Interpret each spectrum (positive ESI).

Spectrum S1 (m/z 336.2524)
strong (>30%): 171.1163 [C13H15+] 336.2524 [C20H34NO3+ precursor]
medium (5-30%): 88.1119 [C5H14N+] 93.0699 [C7H9+] 105.0696 [C8H9+] 119.0850 [C9H11+] 121.1006 147.1163 [C11H15+] 159.1164 [C12H15+] 161.1315 [C12H17+] 182.1163 [C10H16NO2+] 185.1317 189.1265 [C13H17O+] 231.1371 249.1476 [C15H21O3+ (loss of C5H13N)] 316.2260 318.2414 [C20H32NO2+ (loss of H2O)] 334.2357
ID: Composition C20H34NO3+; not identified further. Estimated probability 1.00. tR 10.8 min.

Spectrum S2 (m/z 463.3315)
strong (>30%): 80.0493 [C5H6N+] 216.1740 [C15H22N+] 445.3203 [C30H41N2O+ (loss of H2O)]
medium (5-30%): 135.1156 141.0651 [C6H9N2O2+] 217.1773 230.1531 [C15H20NO+] 424.9930 446.3238 447.3295
weak (<5%): 93.0698 107.0846 113.0706 122.0956 173.1314 [C13H17+] 231.1554 426.9899 463.3322 [C30H43N2O2+ precursor]
ID: Ion C30H43N2O2+, likely [M+H]+ of C30H42N2O2; structure open. Estimated probability 0.76. tR 11.1 min.
Possible structures for C30H42N2O2 [M+H]+ (probability): O=Cc1ccc(C(C2CCCC2)C2CC(C3CCC4CCC5(CCCC5)C4N3)C3(O)CN23)cc1 10% | other 90%

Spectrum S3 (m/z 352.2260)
strong (>30%): 121.0644 [C8H9O+] 352.2264 [C23H30NO2+ precursor]
medium (5-30%): 93.0694 [C7H9+] 105.0690 [C8H9+] 121.1003 203.1426 [C14H19O+] 216.1017 [C13H14NO2+] 231.1372 [C15H19O2+]
weak (<5%): 91.0540 [C7H7+] 107.0850 [C8H11+] 119.0849 [C9H11+] 122.0671 232.1690 [C15H22NO+] 334.2166 [C23H28NO+ (loss of H2O)]
ID: Ion C23H30NO2+, likely [M+H]+ of C23H29NO2; structure open. Estimated probability 0.75. tR 11.1 min.

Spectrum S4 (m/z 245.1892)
strong (>30%): 107.0489 [C7H7O+] 161.0953 [C11H13O+ (loss of C6H12)] 245.1891 [C17H25O+ precursor]
medium (5-30%): 121.0646 [C8H9O+] 133.0639 [C9H9O+] 146.0719 147.0795 [C10H11O+ (loss of C7H14)] 162.0984
weak (<5%): 105.0694 [C8H9+] 108.0523 119.0842 132.0563 133.1002 175.1115
ID: Composition C17H25O+; not identified further. Estimated probability 0.99. tR 11.3 min.

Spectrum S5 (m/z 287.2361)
strong (>30%): 107.0486 [C7H7O+] 285.1450
medium (5-30%): 95.0860 [C7H11+] 108.0523 121.0639 [C8H9O+] 135.0802 [C9H11O+] 147.0797 [C10H11O+] 161.0950 [C11H13O+] 268.2994 269.3029 287.2362 [C20H31O+ precursor]
weak (<5%): 93.0694 105.0697 111.1169 [C8H15+]
ID: Composition C20H31O+; not identified further. Estimated probability 1.00. tR 11.4 min.
Possible structures for C20H30O [M+H]+ (probability): 14-Isopropylpodocarpa-8,11,13-trien-13-ol, CC(C)c1c(O)ccc2c1CCC1C(C)(C)CCCC21C 15% | Ferruginol, CC(C)c1cc2c(cc1O)C1(C)CCCC(C)(C)C1CC2 5% | other 80%

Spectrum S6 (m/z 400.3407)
strong (>30%): 85.0282 [C4H5O2+] 400.3409 [C23H46NO4+ precursor]
weak (<5%): 86.0315 95.0850 105.0692 109.1004 144.1009 [C7H14NO2+] 145.1011 341.2678 [C20H37O4+ (loss of C3H9N)]
ID: CAR 16:0, C23H45NO4, [M+H]+; acylcarnitine by its class-specific fragments. tR 11.5 min.

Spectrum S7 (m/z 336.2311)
strong (>30%): 105.0696 [C8H9+] 336.2313 [C23H30NO+ precursor]
medium (5-30%): 142.0859 200.1057 [C13H14NO+] 334.2158
weak (<5%): 93.0697 [C7H9+] 106.0731 107.0847 [C8H11+] 121.1008 135.1166 201.1099 242.1529 [C16H20NO+ (loss of C7H10)] 244.1694 [C16H22NO+ (loss of C7H8)] 308.2364 [C22H30N+ (loss of CO)]
ID: Ion C23H30NO+, likely [M+H]+ of C23H29NO; structure open. Estimated probability 0.91. tR 11.6 min.
Possible structures for C23H29NO [M+H]+ (probability): C=C1CCCC2(C)CC3C(=C(C)C(=O)N3CCc3ccccc3)CC12 (in silico) 8% | C=C1C=CCC(C)(C)C1CCC1=CCN(CCc2ccccc2)C1=O (in silico) 4% | other 88%

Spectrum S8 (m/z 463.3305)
strong (>30%): 216.1736 [C15H22N+] 445.3199 [C30H41N2O+ (loss of H2O)]
medium (5-30%): 80.0491 [C5H6N+] 94.0651 [C6H8N+] 108.0804 [C7H10N+] 119.0847 [C9H11+] 121.1004 173.1317 [C13H17+] 217.1768 230.1528 [C15H20NO+] 446.3235 463.3303 [C30H43N2O2+ precursor]
weak (<5%): 93.0696 107.0852 131.0850 135.1166 141.0653 447.3268
ID: Composition C30H43N2O2+; not identified further. Estimated probability 1.00. tR 11.7 min.

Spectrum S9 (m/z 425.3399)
strong (>30%): 99.0437 [C5H7O2+] 327.1645 425.3399 [C29H45O2+ precursor]
medium (5-30%): 95.0851 [C7H11+] 107.0852 [C8H11+] 121.1005 131.0848 [C10H11+] 145.1003 [C11H13+] 157.1003 [C12H13+] 159.1160 [C12H15+] 185.1316 [C14H17+] 199.1476 [C15H19+] 211.1468 [C16H19+] 253.1941 [C19H25+] 291.1890 329.1622 365.2829 [C26H37O+ (loss of C3H8O)] 383.2930 [C26H39O2+ (loss of C3H6)]
ID: Composition C29H45O2+; not identified further. Class: Steroids and steroid derivatives. Estimated probability 0.99. tR 11.8 min.

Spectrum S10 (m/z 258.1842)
strong (>30%): 258.1842 [C17H24NO+ precursor]
medium (5-30%): 94.0647 [C6H8N+] 122.0596 [C7H8NO+] 175.0983 [C11H13NO+•] 228.1370 [C15H18NO+ (loss of C2H6)] 243.1608 [C16H21NO+•]
ID: Ion C17H24NO+, likely [M+H]+ of C17H23NO; structure open. Estimated probability 0.89. tR 11.9 min.

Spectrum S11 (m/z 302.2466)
strong (>30%): 302.2465 [C20H32NO+ precursor]
medium (5-30%): 105.0696 [C8H9+] 107.0849 [C8H11+] 110.0595 [C6H8NO+] 166.1217 [C10H16NO+]
weak (<5%): 93.0698 [C7H9+] 96.0440 [C5H6NO+] 111.0639 119.0845 [C9H11+] 121.1006 122.0965 [C8H12N+] 131.0845 [C10H11+] 135.1160 138.0910 [C8H12NO+] 145.1012 [C11H13+] 150.0906 [C9H12NO+] 167.1268 173.1318 [C13H17+]
ID: Ion C20H32NO+, likely [M+H]+ of C20H31NO; structure open. Estimated probability 0.93. tR 11.9 min.

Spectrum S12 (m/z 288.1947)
strong (>30%): 152.0698 [C8H10NO2+] 288.1947 [C18H26NO2+ precursor]
medium (5-30%): 94.0649 [C6H8N+] 124.0751 [C7H10NO+] 153.0728
weak (<5%): 135.1162
ID: Composition C18H26NO2+; not identified further. Estimated probability 0.99. tR 12.1 min.

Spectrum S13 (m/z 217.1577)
strong (>30%): 81.0333 [C5H5O+] 135.1162 217.1577 [C15H21O+ precursor]
medium (5-30%): 82.0369 91.0540 [C7H7+] 93.0696 [C7H9+] 105.0695 [C8H9+] 107.0852 [C8H11+] 109.0644 [C7H9O+] 109.1008 [C8H13+] 119.0850 [C9H11+ (loss of C6H10O)] 123.0800 [C8H11O+ (loss of C7H10)] 159.1161 [C12H15+ (loss of C3H6O)] 161.0954 [C11H13O+ (loss of C4H8)] 199.1474 [C15H19+ (loss of H2O)]
weak (<5%): 95.0489 [C6H7O+] 121.0642 [C8H9O+ (loss of C7H12)] 136.1196
ID: Composition C15H21O+; not identified further. Estimated probability 1.00. tR 12.2 min.

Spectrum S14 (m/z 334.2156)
strong (>30%): 105.0695 [C8H9+] 334.2153 [C23H28NO+ precursor]
medium (5-30%): 316.2086
weak (<5%): 95.0852 [C7H11+] 106.0730 107.0849 [C8H11+] 138.0362 145.1004 148.0748 185.1315 [C14H17+] 228.1375 [C15H18NO+] 230.1535 [C15H20NO+] 232.1147 239.1297 240.1372 [C16H18NO+ (loss of C7H10)] 242.1530 [C16H20NO+ (loss of C7H8)] 304.1688 [C21H22NO+ (loss of C2H6)] 332.2572
ID: Composition C23H28NO+; not identified further. Estimated probability 1.00. tR 12.2 min.

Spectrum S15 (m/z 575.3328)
strong (>30%): 299.1606 [C17H24NaO3+]
medium (5-30%): 81.0333 [C5H5O+] 83.0101 [C2H4NaO2+] 135.1161 217.1577 [C15H21O+] 300.1641 317.1714 [C17H26NaO4+]
weak (<5%): 93.0696 218.1611 573.4039
ID: Composition C34H48NaO6+; not identified further. Estimated probability 0.97. tR 12.2 min.

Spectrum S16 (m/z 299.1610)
strong (>30%): 81.0334 [C5H5O+] 135.1160 217.1578 [C15H21O+ (loss of C2H3NaO2)]
medium (5-30%): 83.0101 [C2H4NaO2+] 93.0694 [C7H9+] 105.0695 [C8H9+] 107.0850 [C8H11+] 109.0640 [C7H9O+] 109.1009 [C8H13+] 157.0996 161.0953 [C11H13O+] 199.1472 [C15H19+] 218.1611 283.1913 299.1619 [C17H24NaO3+ precursor]
weak (<5%): 121.1005 123.0794 [C8H11O+] 136.1195
ID: Ion C17H24NaO3+, likely [M+Na]+ of C17H24O3; structure open. Estimated probability 0.99. tR 12.2 min.

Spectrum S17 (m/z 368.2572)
strong (>30%): 105.0695 [C8H9+] 368.2571 [C24H34NO2+ precursor]
medium (5-30%): 106.0730 131.0847 [C10H11+] 173.1316 [C13H17+] 200.1063 [C13H14NO+] 336.2312 [C23H30NO+ (loss of CH4O)]
weak (<5%): 95.0853 107.0850 [C8H11+] 119.0847 [C9H11+] 121.0997 122.0962 [C8H12N+] 133.1009 [C10H13+] 135.1159 145.1011 [C11H13+] 171.1159 337.2345 352.2842
ID: Composition C24H34NO2+; not identified further. Estimated probability 1.00. tR 12.5 min.

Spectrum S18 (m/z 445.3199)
strong (>30%): 445.3202 [C30H41N2O+ precursor]
medium (5-30%): 137.1321 [C10H17+] 309.1956 [C20H25N2O+] 428.2945 [C30H38NO+ (loss of NH3)]
weak (<5%): 81.0696 [C6H9+] 95.0851 [C7H11+] 107.0850 [C8H11+] 135.1166 173.0703 [C10H9N2O+] 216.1736 [C15H22N+] 230.1527 [C15H20NO+] 294.1728 295.1790 [C19H23N2O+] 307.1916 310.1995 321.1955 [C21H25N2O+] 429.2988 443.3056
ID: Ion C30H41N2O+, likely [M+H]+ of C30H40N2O; structure open. Estimated probability 0.94. tR 12.5 min.

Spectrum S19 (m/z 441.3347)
strong (>30%): 81.0697 [C6H9+] 95.0851 [C7H11+] 107.0854 [C8H11+] 109.1011 [C8H13+] 137.1320 [C10H17+] 157.1001 [C12H13+] 159.1166 [C12H15+] 183.1162 [C14H15+] 185.1317 [C14H17+] 197.1316 [C15H17+] 211.1478 [C16H19+] 253.1943 [C19H25+] 309.1956 407.3299 441.3354 [C29H45O3+ precursor]
medium (5-30%): 169.1004 [C13H13+] 171.1160 [C13H15+] 199.1474 [C15H19+]
ID: Composition C29H45O3+; not identified further. Class: Steroids and steroid derivatives. Estimated probability 1.00. tR 12.6 min.

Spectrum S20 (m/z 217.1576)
strong (>30%): 81.0332 [C5H5O+] 135.1160 217.1575 [C15H21O+ precursor]
medium (5-30%): 91.0539 [C7H7+] 93.0696 [C7H9+] 105.0693 [C8H9+] 107.0850 [C8H11+] 109.0642 [C7H9O+] 109.1007 [C8H13+] 119.0850 [C9H11+ (loss of C6H10O)] 123.0797 [C8H11O+ (loss of C7H10)] 131.0846 [C10H11+ (loss of C5H10O)] 159.1160 [C12H15+ (loss of C3H6O)] 161.0953 [C11H13O+ (loss of C4H8)] 199.1469 [C15H19+ (loss of H2O)]
weak (<5%): 82.0367 95.0489 [C6H7O+] 145.1002 [C11H13+ (loss of C4H8O)]
ID: Composition C15H21O+; not identified further. Estimated probability 1.00. tR 12.7 min.

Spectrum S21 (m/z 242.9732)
strong (>30%): 143.0250 [C7H8ClO+ (loss of CH2Cl2O)] 144.0324 179.0014 [C7H9Cl2O+ (loss of CHClO)] 180.9984 206.9964 [C8H9Cl2O2+ (loss of HCl)] 208.9931 242.9730 [C8H10Cl3O2+ precursor]
medium (5-30%): 77.0385 [C6H5+] 108.0566 [C7H8O+•] 109.0643 [C7H9O+] 112.0072 113.0147 [C6H6Cl+] 129.0102 [C6H6ClO+] 145.0223 146.9750 148.9725 171.0203 207.9995
ID: Ion C8H10Cl3O2+, likely [M+H]+ of C8H9Cl3O2; structure open. Estimated probability 0.97. tR 12.9 min.

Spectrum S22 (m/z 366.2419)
strong (>30%): 105.0696 [C8H9+] 366.2420 [C24H32NO2+ precursor]
medium (5-30%): 106.0730 230.1171 [C14H16NO2+]
ID: Composition C24H32NO2+; not identified further. Estimated probability 0.98. tR 13.1 min.

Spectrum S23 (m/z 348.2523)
strong (>30%): 173.1317 [C13H17+] 201.1268 [C14H17O+] 316.2258 [C20H30NO2+ (loss of CH4O)] 348.2525 [C21H34NO3+ precursor]
medium (5-30%): 105.0695 [C8H9+] 119.0850 [C9H11+] 131.0847 [C10H11+] 145.1010 [C11H13+] 159.0799 [C11H11O+] 159.1158 [C12H15+] 174.1348 185.1317 [C14H17+] 196.0962 [C10H14NO3+] 202.1303 233.1531 [C15H21O2+] 288.2304 [C19H30NO+ (loss of C2H4O2)] 298.2157 [C20H28NO+ (loss of CH6O2)] 332.2214 [C20H30NO3+ (loss of CH4)]
ID: Composition C21H34NO3+; not identified further. Estimated probability 1.00. tR 13.3 min.

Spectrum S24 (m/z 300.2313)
strong (>30%): 300.2316 [C20H30NO+ precursor]
medium (5-30%): 81.0333 [C5H5O+] 83.0101 93.0695 [C7H9+] 96.0440 [C5H6NO+] 107.0850 [C8H11+] 110.0599 [C6H8NO+] 119.0853 [C9H11+] 121.1000 135.1165 166.1228 [C10H16NO+] 200.1063 [C13H14NO+] 215.1420 [C15H19O+ (loss of C5H11N)] 217.1579 [C15H21O+ (loss of C5H9N)] 242.1531 [C16H20NO+ (loss of C4H10)] 244.1686 [C16H22NO+ (loss of C4H8)] 270.1479 288.1570
ID: Composition C20H30NO+; not identified further. Estimated probability 0.94. tR 13.4 min.

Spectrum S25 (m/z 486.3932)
strong (>30%): 486.3932 [C31H52NO3+ precursor]
medium (5-30%): 138.0548 [C7H8NO2+] 232.1693 [C15H22NO+] 274.1795 [C17H24NO2+]
weak (<5%): 93.0701 [C7H9+] 96.0439 [C5H6NO+] 135.1158 173.1318 [C13H17+] 187.1470 [C14H19+] 215.1425 [C15H19O+] 237.2203 [C16H29O+] 244.1687 [C16H22NO+] 246.1848 [C16H24NO+] 258.1844 [C17H24NO+] 275.1835 350.2686 [C21H36NO3+] 438.3730 [C30H48NO+ (loss of CH4O2)] 450.3696
ID: Ion formula probably C31H52NO3+. Estimated probability 0.71. tR 13.4 min.

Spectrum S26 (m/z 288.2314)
strong (>30%): 152.1067 [C9H14NO+] 288.2318 [C19H30NO+ precursor]
medium (5-30%): 96.0440 [C5H6NO+] 107.0492 [C7H7O+]
weak (<5%): 93.0701 [C7H9+] 107.0847 [C8H11+] 121.1005 138.0910 [C8H12NO+] 286.1497 286.1779
ID: Composition C19H30NO+; not identified further. Estimated probability 0.98. tR 13.4 min.

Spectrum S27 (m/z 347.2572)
strong (>30%): 95.0854 [C7H11+] 329.2468 [C22H33O2+ (loss of H2O)]
medium (5-30%): 93.0693 [C7H9+] 97.1011 [C7H13+] 107.0851 [C8H11+] 109.1005 [C8H13+] 119.0851 [C9H11+] 121.1006 123.1165 [C9H15+] 131.0849 [C10H11+] 135.1163 137.1317 [C10H17+] 149.1318 [C11H17+] 163.1477 [C12H19+] 177.1628 [C13H21+] 231.1372 [C15H19O2+] 330.2495 347.2599 [C22H35O3+ precursor]
ID: Composition C22H35O3+; not identified further. Estimated probability 1.00. tR 13.5 min.

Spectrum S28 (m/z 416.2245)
strong (>30%): 354.2244 [C23H32NS+ (loss of CH2O3)] 398.2148 [C24H32NO2S+ (loss of H2O)] 416.2250 [C24H34NO3S+ precursor]
medium (5-30%): 91.0541 [C7H7+] 138.0363 [C7H8NS+] 152.0521 [C8H10NS+] 180.0838 [C10H14NS+] 257.9470 324.1771 [C21H26NS+ (loss of C3H8O3)] 355.2276 356.2240 380.2034 [C24H30NOS+ (loss of 2 H2O)] 399.2185
weak (<5%): 105.0692 [C8H9+] 139.0442 250.1616 [C15H24NS+]
ID: Ion C24H34NO3S+, likely [M+H]+ of C24H33NO3S; structure open. Estimated probability 0.94. tR 13.6 min.

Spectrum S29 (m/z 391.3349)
strong (>30%): 157.1005 [C12H13+] 391.3349 [C29H43+ precursor]
medium (5-30%): 81.0696 [C6H9+] 95.0852 [C7H11+] 109.1008 [C8H13+] 159.1161 [C12H15+] 293.2256 [C22H29+ (loss of C7H14)]
weak (<5%): 107.0851 [C8H11+] 123.1169 [C9H15+] 142.0771 155.0846 [C12H11+] 158.1041 171.1160 [C13H15+] 183.1157 [C14H15+] 197.1320 [C15H17+] 211.1469 [C16H19+] 225.1632 [C17H21+] 253.1937 [C19H25+]
ID: Composition C29H43+; not identified further. Class: Steroids and steroid derivatives. Estimated probability 0.91. tR 13.7 min.

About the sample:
Organism: Dysidea (sponge)
Study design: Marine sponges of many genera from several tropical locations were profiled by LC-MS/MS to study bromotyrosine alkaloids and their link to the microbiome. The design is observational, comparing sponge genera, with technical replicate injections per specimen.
This injection: material: frozen sponge tissue; method: C18 reversed phase, positive ESI, Bruker ImpactII Qq-TOF; extract: dichloromethane-methanol (1:1); setting: Solomon Islands
Project: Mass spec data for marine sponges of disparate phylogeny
